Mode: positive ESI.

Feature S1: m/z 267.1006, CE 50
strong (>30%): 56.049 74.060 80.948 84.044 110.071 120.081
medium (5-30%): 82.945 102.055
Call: The ion is C9H19N2O5S+. Another ion of the same compound would help confirm this. Confidence 0.90. RT = 8.2 min.
Peaks: 120.081 = C8H10N+; 102.055 = C4H8NO2+; 84.044 = C4H6NO+; 74.060 = C3H8NO+; 56.049 = C3H6N+

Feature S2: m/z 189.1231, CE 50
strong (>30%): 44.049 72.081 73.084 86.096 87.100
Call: Ion C8H17N2O3+, likely [M+H]+ of C8H16N2O3; structure open. Class: Carboxylic acids and derivatives. Confidence 0.90. RT = 8.2 min.
Ranked candidates for C8H16N2O3 [M+H]+: Val-L-Ala, CC(NC(=O)C(N)C(C)C)C(=O)O: 15%; Ala-Val, CC(N)C(=O)NC(C(=O)O)C(C)C: 3%; none of these: 82%
Peaks: 86.096 = C5H12N+; 72.081 = C4H10N+; 44.049 = C2H6N+

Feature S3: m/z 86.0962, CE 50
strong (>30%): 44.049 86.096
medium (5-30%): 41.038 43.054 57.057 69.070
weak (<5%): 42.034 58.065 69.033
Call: The ion is C5H12N+. Possibly formed in the source. Confidence 1.00. RT = 8.2 min.
Peaks: 86.096 = precursor; 69.070 = C5H9+ (loss of NH3); 58.065 = C3H8N+ (loss of C2H4); 44.049 = C2H6N+ (loss of C3H6); 43.054 = C3H7+ (loss of C2H5N); 41.038 = C3H5+ (loss of C2H7N)

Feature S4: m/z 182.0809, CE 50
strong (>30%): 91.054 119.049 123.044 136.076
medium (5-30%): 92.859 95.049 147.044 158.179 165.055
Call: Putatively Tyrosine (C9H11NO3, [M+H]+): NC(Cc1ccc(O)cc1)C(=O)O. Belongs to Organic acids and derivatives > Carboxylic acids and derivatives. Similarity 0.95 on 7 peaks. RT = 8.2 min.
Peaks: 165.055 = C9H9O3+ (loss of NH3); 147.044 = C9H7O2+ (loss of H2O + NH3); 136.076 = C8H10NO+ (loss of CH2O2); 123.044 = C7H7O2+ (loss of C2H5NO); 119.049 = C8H7O+ (loss of CH5NO2); 95.049 = C6H7O+ (loss of C3H5NO2); 91.054 = C7H7+ (loss of C2H5NO3)

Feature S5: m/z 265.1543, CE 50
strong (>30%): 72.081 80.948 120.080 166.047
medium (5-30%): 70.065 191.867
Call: Ion C14H21N2O3+, likely [M+H]+ of C14H20N2O3; structure open. Class: Carboxylic acids and derivatives. Confidence 0.99. RT = 8.2 min.
Peaks: 120.080 = C8H10N+; 72.081 = C4H10N+; 70.065 = C4H8N+

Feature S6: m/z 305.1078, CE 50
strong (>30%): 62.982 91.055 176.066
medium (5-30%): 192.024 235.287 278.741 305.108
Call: Unassigned. RT = 8.2 min

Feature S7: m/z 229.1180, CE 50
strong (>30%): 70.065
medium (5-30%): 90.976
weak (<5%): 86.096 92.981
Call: Ion C10H17N2O4+, likely [M+H]+ of C10H16N2O4; structure open. Class: Carboxylic acids and derivatives. Confidence 0.93. RT = 8.2 min.
Peaks: 70.065 = C4H8N+

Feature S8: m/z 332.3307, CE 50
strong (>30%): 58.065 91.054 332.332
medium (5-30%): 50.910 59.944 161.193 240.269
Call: Benzyl-dimethyl-tetradecylammonium, CCCCCCCCCCCCCC[N+](C)(C)Cc1ccccc1 or a close isomer (C23H42N, [M]+). Class: Benzene and substituted derivatives. Confidence 0.95. RT = 8.2 min.
Ranked candidates for C23H42N [M]+: Benzyl-dimethyl-tetradecylammonium, CCCCCCCCCCCCCC[N+](C)(C)Cc1ccccc1: 95%; none of these: 5%
Peaks: 332.332 = precursor; 240.269 = C16H34N+ (loss of C7H8); 91.054 = C7H7+; 58.065 = C3H8N+

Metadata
Source: Escherichia coli
Acquired on: Thermo Orbitrap Exploris 240
Strain: clinical isolate
Material: culture supernatant
Time: 0 h
Dose: 4x MIC
Study: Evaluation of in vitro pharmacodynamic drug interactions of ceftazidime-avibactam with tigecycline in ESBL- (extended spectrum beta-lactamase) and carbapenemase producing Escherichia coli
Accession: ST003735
